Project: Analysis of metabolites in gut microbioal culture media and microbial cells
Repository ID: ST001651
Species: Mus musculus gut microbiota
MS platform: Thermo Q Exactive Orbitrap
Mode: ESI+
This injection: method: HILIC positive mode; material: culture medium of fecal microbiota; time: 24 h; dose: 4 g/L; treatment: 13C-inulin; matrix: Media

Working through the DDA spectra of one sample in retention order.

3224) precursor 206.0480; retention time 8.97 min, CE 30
• 74.0066 → 10 <C2H4NS+>
• 84.0449 → 24 <C4H6NO+>
• 85.0289 → 19 <C4H5O2+>
• 86.0516 → 8
• 86.9904 → 8 <C3H3OS+>
• 102.0552 → 16 <C4H8NO2+>
• 105.0007 → 11 <C3H5O2S+>
• 114.0373 → 12 <C5H8NS+ (loss of C2H4O4)>
• 120.0114 → 20 <C3H6NO2S+ (loss of C4H6O2)>
• 122.0271 → 15 <C3H8NO2S+ (loss of C4H4O2)>
• 142.0320 → 100 <C6H8NOS+ (loss of CH2O2 + H2O)>
• 143.0354 → 21
• 144.0387 → 36
• 160.0425 → 36 <C6H10NO2S+ (loss of CH2O2)>
• 162.0039 → 9
• 188.0372 → 10 <C7H10NO3S+ (loss of H2O)>
• 189.0214 → 19 <C7H9O4S+ (loss of NH3)>
• 206.0479 → 34 <precursor>
Annotation?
Ion formula C7H12NO4S+; adduct and structure open. Likely class: Carboxylic acids and derivatives. Confidence 0.97.
Possible structures for C7H11NO4S [M+H]+ (probability): 0.07 4-[[(1R)-1-carboxy-2-sulfanylethyl]amino]but-2-enoic acid, O=C(O)C=CCNC(CS)C(=O)O; 0.05 4-[(2R)-2-amino-2-carboxyethyl]sulfanylbut-2-enoic acid, NC(CSCC=CC(=O)O)C(=O)O; 0.88 none of these

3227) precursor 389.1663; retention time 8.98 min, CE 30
• 70.0658 → 100 <C4H8N+>
• 84.0813 → 9 <C5H10N+>
• 86.0969 → 6 <C5H12N+>
• 102.0553 → 14 <C4H8NO2+>
• 115.0867 → 11 <C5H11N2O+>
• 116.0707 → 15 <C5H10NO2+>
• 129.1022 → 15 <C6H13N2O+>
• 130.0499 → 5 <C5H8NO3+>
• 145.0607 → 7 <C5H9N2O3+>
• 148.0602 → 8 <C5H10NO4+>
• 175.1188 → 6 <C6H15N4O2+>
• 203.0659 → 12 <C7H11N2O5+>
• 213.0867 → 25 <C9H13N2O4+>
• 215.1387 → 6 <C10H19N2O3+>
• 274.1029 → 12 <C10H16N3O6+>
• 292.1134 → 9 <C10H18N3O7+ (loss of C5H7NO)>
• 300.1184 → 7 <C12H18N3O6+ (loss of C3H7NO2)>
• 389.1658 → 13 <precursor>
Best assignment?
C15H25N4O8+; most likely C15H24N4O8 as [M+H]+. No structure assigned. Confidence 0.98.
Possible structures for C15H24N4O8 [M+H]+ (probability): 0.12 CC(NC(=O)C(CO)NC(=O)C(CC(=O)O)NC(=O)C1CCCN1)C(=O)O (in silico); 0.88 none of these

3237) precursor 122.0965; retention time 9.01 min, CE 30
• 56.0503 → 8 <C3H6N+ (loss of C5H6)>
• 74.0607 → 13
• 74.0792 → 8
• 76.0222 → 4
• 76.0674 → 5
• 76.0948 → 13
• 102.0553 → 6
• 105.0701 → 100 <C8H9+ (loss of NH3)>
• 106.0734 → 10
• 120.0808 → 5
• 122.0964 → 11 <precursor>
Identity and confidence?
Ion formula C8H12N+; adduct and structure open. Confidence 0.97.

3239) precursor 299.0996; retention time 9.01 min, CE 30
• 70.0295 → 6 <C3H4NO+>
• 70.0658 → 6 <C4H8N+>
• 84.0813 → 6 <C5H10N+>
• 86.0969 → 43 <C5H12N+>
• 122.0271 → 6
• 131.9936 → 6
• 132.0750 → 7
• 135.0665 → 6
• 136.0756 → 7 <C8H10NO+>
• 146.0269 → 10
• 148.0336 → 7
• 155.1176 → 25 <C8H15N2O+>
• 172.0965 → 10 <C8H14NO3+>
• 173.1283 → 45 <C8H17N2O2+>
• 177.9988 → 11
• 201.1231 → 100 <C9H17N2O3+ (loss of H3PO4)>
• 202.1268 → 10
• 241.1180 → 7
What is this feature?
C9H20N2O7P+; most likely C9H19N2O7P as [M+H]+. No structure assigned. Confidence 0.94.

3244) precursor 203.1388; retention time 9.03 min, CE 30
• 72.0815 → 11 <C4H10N+>
• 84.0813 → 59 <C5H10N+>
• 86.0969 → 9 <C5H12N+>
• 129.0835 → 7
• 130.0863 → 15 <C6H12NO2+ (loss of C3H7NO)>
• 140.1069 → 100 <C8H14NO+ (loss of CH5NO2)>
• 141.1101 → 11
• 142.0497 → 9
• 156.0112 → 14
• 156.0476 → 9
• 156.0654 → 16
• 158.0269 → 13
• 159.0576 → 8
• 162.0548 → 8
• 174.0766 → 10
• 184.0603 → 8
• 186.1123 → 49 <C9H16NO3+ (loss of NH3)>
• 203.1387 → 20 <precursor>
What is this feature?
C9H19N2O3+; most likely C9H18N2O3 as [M+H]+. No structure assigned. Confidence 0.93.
Possible structures for C9H18N2O3 [M+H]+ (probability): 0.13 N6-Propionyl-lysine, CCC(=O)NCCCCC(N)C(=O)O; 0.04 6-amino-2-(propanoylamino)hexanoic acid, CCC(=O)NC(CCCCN)C(=O)O (in silico); 0.83 none of these

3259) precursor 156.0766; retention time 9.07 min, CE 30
• 95.0608 → 5 <C5H7N2+ (loss of CH3NO2)>
• 110.0714 → 100 <C5H8N3+ histidine immonium>
• 111.0748 → 6
• 156.0766 → 34 <precursor>
What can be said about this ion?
C6H9N3O2, seen as [M+H]+; assigned to histidine, NC(Cc1c[nH]cn1)C(=O)O. Confidence 0.91.
Possible structures for C6H9N3O2 [M+H]+ (probability): 0.91 histidine, NC(Cc1c[nH]cn1)C(=O)O; 0.09 none of these

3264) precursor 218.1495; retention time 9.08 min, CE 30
• 70.0658 → 31 <C4H8N+>
• 71.0498 → 30 <C4H7O+>
• 84.0813 → 64 <C5H10N+>
• 90.0554 → 43 <C3H8NO2+>
• 95.0607 → 23 <C5H7N2+>
• 102.0552 → 59 <C4H8NO2+>
• 116.0618 → 23
• 116.0707 → 39 <C5H10NO2+>
• 130.0862 → 28 <C6H12NO2+ (loss of C3H8N2O)>
• 147.1126 → 40 <C6H15N2O2+ (loss of C3H5NO)>
• 155.1177 → 100 <C8H15N2O+ (loss of CH5NO2)>
• 158.0811 → 54 <C7H12NO3+ (loss of C2H8N2)>
• 160.0876 → 44
• 172.0600 → 32
• 189.0867 → 52
• 200.1026 → 24
• 202.1091 → 28
• 218.1493 → 44 <precursor>
Annotation?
Ion formula C9H20N3O3+; adduct and structure open. Confidence 0.94.

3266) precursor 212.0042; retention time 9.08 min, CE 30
• 73.0291 → 60 <C3H5O2+>
• 74.0065 → 27 <C2H4NS+>
• 90.0917 → 15
• 94.9623 → 6 <CH3OS2+>
• 106.0686 → 4
• 119.0718 → 9
• 120.0114 → 100 <C3H6NO2S+ (loss of C2H4O2S)>
• 122.9569 → 26 <C2H3O2S2+ (loss of C3H7NO2)>
• 123.0110 → 6 <C3H7O3S+ (loss of C2H3NOS)>
• 151.9832 → 11 <C3H6NO2S2+ (loss of C2H4O2)>
• 165.9988 → 19 <C4H8NO2S2+ (loss of CH2O2)>
• 194.9777 → 31 <C5H7O4S2+ (loss of NH3)>
• 212.0042 → 14 <precursor>
Identity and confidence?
C5H10NO4S2+; most likely C5H9NO4S2 as [M+H]+. No structure assigned. Likely class: Carboxylic acids and derivatives. Confidence 0.92.
Possible structures for C5H9NO4S2 [M+H]+ (probability): 0.40 2-amino-3-(carboxymethyldisulfanyl)propanoic acid, NC(CSSCC(=O)O)C(=O)O; 0.10 2-amino-3-(methoxycarbonyldisulfanyl)propanoic acid, COC(=O)SSCC(N)C(=O)O; 0.50 none of these

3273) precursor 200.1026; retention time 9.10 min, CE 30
• 70.0658 → 6 <C4H8N+>
• 71.0498 → 14 <C4H7O+>
• 72.0815 → 5 <C4H10N+>
• 83.0609 → 98 <C4H7N2+>
• 84.0449 → 5 <C4H6NO+>
• 86.0969 → 16 <C5H12N+>
• 90.0554 → 6 <C3H8NO2+>
• 128.0276 → 7
• 154.0973 → 12 <C7H12N3O+ (loss of CH2O2)>
• 154.1589 → 5
• 156.0112 → 16
• 156.0475 → 5
• 156.0653 → 5 <C7H10NO3+ (loss of CH4N2)>
• 173.1282 → 11
• 184.0061 → 6
• 198.1598 → 9
• 198.1850 → 8
• 200.1026 → 100 <precursor>
What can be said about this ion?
Ion formula C8H14N3O3+; adduct and structure open. Likely class: Carboxylic acids and derivatives. Confidence 0.99.

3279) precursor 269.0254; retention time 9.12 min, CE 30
• 74.0065 → 43 <C2H4NS+>
• 102.0375 → 16 <C4H8NS+>
• 120.0114 → 56 <C3H6NO2S+>
• 122.0271 → 20 <C3H8NO2S+>
• 148.0061 → 100 <C4H6NO3S+>
• 148.0424 → 40 <C5H10NO2S+>
• 149.0095 → 17
• 149.0459 → 10
• 150.0492 → 13
• 151.9832 → 9 <C3H6NO2S2+>
• 153.9988 → 6 <C3H8NO2S2+>
• 161.9676 → 5 <C4H4NO2S2+>
• 177.9988 → 17 <C5H8NO2S2+ (loss of C2H5NO3)>
• 179.9781 → 10 <C4H6NO3S2+ (loss of C3H7NO2)>
• 205.0815 → 5 <C7H13N2O5+ (loss of S2)>
• 223.0202 → 15 <C6H11N2O3S2+ (loss of CH2O2)>
• 251.0868 → 5
• 269.0254 → 6 <precursor>
Identity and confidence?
C7H13N2O5S2+; most likely C7H12N2O5S2 as [M+H]+. No structure assigned. Likely class: Carboxylic acids and derivatives. Confidence 0.96.
Possible structures for C7H12N2O5S2 [M+H]+ (probability): 0.16 NC(CSSCC(NC=O)C(=O)O)C(=O)O (in silico); 0.84 none of these

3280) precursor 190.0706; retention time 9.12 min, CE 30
• 84.0449 → 16 <C4H6NO+>
• 102.0552 → 16 <C4H8NO2+ (loss of C3H4O3)>
• 129.1021 → 4
• 130.0498 → 100 <C5H8NO3+ from *CC(NC(C)=O)C(=O)O>
• 131.0531 → 5
• 144.0654 → 5 <C6H10NO3+ (loss of CH2O2)>
• 146.0268 → 6
• 148.0602 → 22 <C5H10NO4+ (loss of C2H2O)>
Which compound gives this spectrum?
N-acetyl-dl-glutamic acid, C7H11NO5, [M+H]+, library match (level 2). SMILES CC(=O)NC(CCC(=O)O)C(=O)O. Belongs to Carboxylic acids and derivatives.

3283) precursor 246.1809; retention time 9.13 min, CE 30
• 70.0658 → 14 <C4H8N+>
• 72.0814 → 10 <C4H10N+>
• 84.0813 → 100 <C5H10N+>
• 85.0846 → 5
• 101.1076 → 8 <C5H13N2+>
• 120.0114 → 5
• 128.0818 → 4 <C5H10N3O+>
• 129.1022 → 41 <C6H13N2O+>
• 130.0862 → 6 <C6H12NO2+>
• 147.1125 → 23 <C6H15N2O2+ (loss of C5H9NO)>
• 157.0605 → 6
• 201.0325 → 4
• 227.1316 → 6
• 229.1543 → 18 <C11H21N2O3+ (loss of NH3)>
• 246.1807 → 25 <precursor>
What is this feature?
C11H24N3O3+; most likely C11H23N3O3 as [M+H]+. No structure assigned. Confidence 0.92.
Possible structures for C11H23N3O3 [M+H]+ (probability): 0.30 Lysylvaline, CC(C)C(NC(=O)C(N)CCCCN)C(=O)O; 0.05 Valyllysine, CC(C)C(N)C(=O)NC(CCCCN)C(=O)O; 0.65 none of these

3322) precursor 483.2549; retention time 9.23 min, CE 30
• 84.0813 → 10 <C5H10N+>
• 116.0707 → 5 <C5H10NO2+>
• 129.1022 → 100 <C6H13N2O+>
• 130.1054 → 6
• 240.1337 → 10 <C11H18N3O3+>
• 244.1651 → 6 <C11H22N3O3+>
• 386.1503 → 4
• 387.1535 → 5
• 483.2553 → 5 <precursor>
Annotation?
C21H35N6O7+; most likely C21H34N6O7 as [M+H]+. No structure assigned. Confidence 0.96.
Possible structures for C21H34N6O7 [M+H]+ (probability): 0.20 NCCCCC(NC(=O)C(CCC(N)=O)NC(=O)C1CCC(=O)N1)C(=O)N1CCCC1C(=O)O (in silico); 0.80 none of these

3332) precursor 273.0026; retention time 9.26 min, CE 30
• 70.0658 → 4 <C4H8N+>
• 74.0243 → 27 <C2H4NO2+>
• 104.0442 → 8
• 105.0007 → 5 <C3H5O2S+>
• 122.0271 → 100 <C3H8NO2S+>
• 150.0493 → 19
• 151.9833 → 59 <C3H6NO2S2+>
Best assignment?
C6H13N2O4S3+; most likely C6H12N2O4S3 as [M+H]+. No structure assigned. Likely class: Carboxylic acids and derivatives. Confidence 0.92.
Possible structures for C6H12N2O4S3 [M+H]+ (probability): 0.48 Bis(2-amino-2-carboxyethyl)trisulfide, NC(CSSSCC(N)C(=O)O)C(=O)O; 0.03 NC(CSSC(S)C(N)C(=O)O)C(=O)O; 0.03 NC(CSSCC(N)(S)C(=O)O)C(=O)O; 0.46 none of these

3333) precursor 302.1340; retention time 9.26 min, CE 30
• 70.0658 → 100 <C4H8N+>
• 71.0692 → 4
• 120.0115 → 4
• 127.0866 → 7 <C6H11N2O+>
• 135.0665 → 25
• 155.0813 → 16 <C7H11N2O2+>
• 168.0960 → 5
• 172.0061 → 10
• 178.0166 → 11
• 180.0124 → 11
• 180.0231 → 20
• 182.0387 → 5
• 205.0816 → 6 <C7H13N2O5+ (loss of C5H7NO)>
• 218.0938 → 6
• 219.0978 → 4 <C8H15N2O5+ (loss of C4H5NO)>
• 235.1202 → 5
• 302.1331 → 8 <precursor>
Identity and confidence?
C12H20N3O6+; most likely C12H19N3O6 as [M+H]+. No structure assigned. Confidence 0.99.

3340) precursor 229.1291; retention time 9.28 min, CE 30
• 70.0658 → 100 <C4H8N+>
• 72.0814 → 5 <C4H10N+>
• 83.0609 → 12 <C4H7N2+>
• 114.0664 → 78 <C4H8N3O+>
• 116.0707 → 90 <C5H10NO2+>
• 117.0739 → 5
• 166.0973 → 50 <C8H12N3O+ (loss of CH5NO2)>
• 167.1006 → 4
• 184.1078 → 15 <C8H14N3O2+ (loss of CH3NO)>
• 211.1185 → 6 <C9H15N4O2+ (loss of H2O)>
• 212.1026 → 22 <C9H14N3O3+ (loss of NH3)>
• 229.1292 → 95 <precursor>
Annotation?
C9H17N4O3+; most likely C9H16N4O3 as [M+H]+. No structure assigned. Likely class: Carboxylic acids and derivatives. Confidence 0.98.
Possible structures for C9H16N4O3 [M+H]+ (probability): 0.14 CC1NC(=NCCCC(N)C(=O)O)N=C1O; 0.86 none of these

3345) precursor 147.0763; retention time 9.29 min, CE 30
• 84.0449 → 100 <C4H6NO+ (loss of CH5NO2)>
• 102.0552 → 44 <C4H8NO2+ (loss of CH3NO)>
• 130.0498 → 48 <C5H8NO3+ (loss of NH3)>
Best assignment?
Neutral formula C5H10N2O3 ([M+H]+); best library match Glutamine, SMILES N=C(O)CCC(N)C(=O)O.

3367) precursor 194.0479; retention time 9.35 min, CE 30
• 73.0291 → 6 <C3H5O2+>
• 105.0007 → 100 <C3H5O2S+ (loss of C3H7NO2)>
• 177.0214 → 50 <C6H9O4S+ (loss of NH3)>
Which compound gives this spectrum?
Ion formula C6H12NO4S+; adduct and structure open. Likely class: Carboxylic acids and derivatives. Confidence 1.00.

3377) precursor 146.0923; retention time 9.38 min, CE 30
• 84.0449 → 100 <C4H6NO+ (loss of CH6N2O)>
• 86.0605 → 5 <C4H8NO+ (loss of CH4N2O)>
• 87.0445 → 8 <C4H7O2+ (loss of CH5N3)>
• 100.0219 → 13
• 102.0553 → 43 <C4H8NO2+ (loss of CH4N2)>
• 104.0708 → 4 <C4H10NO2+ (loss of CH2N2)>
• 130.0499 → 66
• 146.0923 → 24 <precursor>
Which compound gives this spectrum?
C5H12N3O2+; most likely C5H11N3O2 as [M+H]+. No structure assigned. Confidence 0.98.
Possible structures for C5H11N3O2 [M+H]+ (probability): 0.38 4-guanidinobutanoic acid, NC(N)=NCCCC(=O)O; 0.62 none of these

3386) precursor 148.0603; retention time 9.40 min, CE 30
• 84.0449 → 100 <C4H6NO+ (loss of CH2O2 + H2O)>
• 85.0482 → 7
• 102.0553 → 45 <C4H8NO2+ (loss of CH2O2)>
• 130.0498 → 41 <C5H8NO3+ (loss of H2O)>
• 148.0603 → 12 <precursor>
Identity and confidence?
[M+H]+, C5H9NO4, NC(CCC(=O)O)C(=O)O, glutamic acid [level 2]. Class: Organic acids and derivatives > Carboxylic acids and derivatives.
